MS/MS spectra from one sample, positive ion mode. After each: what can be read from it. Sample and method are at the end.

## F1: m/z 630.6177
mz:264.269 int:1.00 [C18H34N+]
mz:282.280 int:0.26 [C18H36NO+]
mz:265.272 int:0.15
mz:252.269 int:0.15 [C17H34N+]
mz:283.283 int:0.04
Result: Cer 18:1;O2/24:1, C42H81NO3, [M+H-H2O]+; ceramide by its class-specific fragments. It comes off at 64.1 min.

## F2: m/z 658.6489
mz:262.253 int:1.00 [C18H32N+]
mz:280.263 int:0.15 [C18H34NO+]
mz:250.253 int:0.12 [C17H32N+]
Result: The ion is C44H84NO2+. Class: Fatty Acyls. Confidence 0.99. It comes off at 66.4 min.

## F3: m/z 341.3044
mz:341.305 int:1.00 [C21H41O3+ (precursor)]
mz:285.279 int:0.08 [C18H37O2+ (loss of C3H4O)]
mz:95.085 int:0.07 [C7H11+]
mz:109.101 int:0.05 [C8H13+]
mz:97.101 int:0.03 [C7H13+]
mz:123.117 int:0.03 [C9H15+]
mz:267.269 int:0.02 [C18H35O+ (loss of C3H6O2)]
mz:111.117 int:0.02 [C8H15+]
mz:137.133 int:0.01 [C10H17+]
mz:325.985 int:0.01
Result: The ion is C21H41O3+. Confidence 1.00. It comes off at 65.8 min.

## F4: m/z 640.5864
mz:264.269 int:1.00 [C18H34N+]
mz:296.331 int:0.73 [C20H42N+]
mz:283.263 int:0.65 [C18H35O2+]
mz:454.461 int:0.63 [C29H60NO2+ (loss of C10H18O3)]
mz:468.478 int:0.52 [C30H62NO2+ (loss of C9H16O3)]
mz:524.539 int:0.49 [C34H70NO2+ (loss of C5H8O3)]
mz:440.447 int:0.45 [C28H58NO2+]
mz:538.556 int:0.39 [C35H72NO2+ (loss of C4H6O3)]
mz:496.510 int:0.38 [C32H66NO2+ (loss of C7H12O3)]
mz:510.524 int:0.38 [C33H68NO2+ (loss of C6H10O3)]
Result: The ion is C39H78NO5+. Confidence 0.97. It comes off at 63.9 min.

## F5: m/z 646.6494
mz:628.739 int:1.00
mz:264.269 int:0.59 [C18H34N+]
mz:616.734 int:0.15
mz:278.285 int:0.11 [C19H36N+]
mz:282.300 int:0.05
mz:250.235 int:0.05
mz:382.462 int:0.04
Result: Lipid: Cer 18:1;O2/25:0 (C43H85NO3, [M+H-H2O]+). It comes off at 66.8 min.

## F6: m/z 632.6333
mz:264.269 int:1.00 [C18H34N+]
mz:282.280 int:0.24 [C18H36NO+]
mz:252.269 int:0.15 [C17H34N+]
mz:265.272 int:0.13
mz:292.301 int:0.07 [C20H38N+]
Result: Lipid: Cer 18:1;O2/24:0 (C42H83NO3, [M+H-H2O]+). Double-bond positions are not determined. It comes off at 65.8 min.

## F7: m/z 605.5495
mz:605.550 int:1.00 [C39H73O4+ (precursor)]
mz:95.085 int:0.47 [C7H11+]
mz:109.101 int:0.33 [C8H13+]
mz:97.101 int:0.25 [C7H13+]
mz:135.117 int:0.20 [C10H15+]
mz:265.254 int:0.19
mz:264.269 int:0.18
mz:121.101 int:0.18 [C9H13+]
mz:123.117 int:0.17 [C9H15+]
mz:111.117 int:0.13 [C8H15+]
Result: Ion C39H73O4+, likely [M+H-H2O]+ of C39H74O5; structure open. Class: Glycerolipids. Confidence 0.94. It comes off at 64.0 min.

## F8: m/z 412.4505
mz:300.326 int:1.00 [C19H42NO+ (loss of C8H16)]
mz:412.452 int:0.80 [C27H58NO+ (precursor)]
mz:282.316 int:0.67 [C19H40N+ (loss of C8H18O)]
mz:284.331 int:0.31 [C19H42N+ (loss of C8H16O)]
mz:283.324 int:0.09
mz:368.425 int:0.04
Result: Ion C27H58NO+, likely [M]+ of C27H58NO; structure open. Confidence 0.92. It comes off at 67.2 min.

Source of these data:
Source: Homo sapiens
Mass spectrometer: LTQ Orbitrap Velos
Preparation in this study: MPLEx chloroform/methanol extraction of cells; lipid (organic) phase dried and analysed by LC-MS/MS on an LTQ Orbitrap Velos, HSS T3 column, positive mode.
Sample metadata: method: lipidomics LC-MS/MS, positive mode, HSS T3, LTQ Orbitrap Velos; time: 36 h; material: primary lung fibroblasts; treatment: mock infection (no virus)
Data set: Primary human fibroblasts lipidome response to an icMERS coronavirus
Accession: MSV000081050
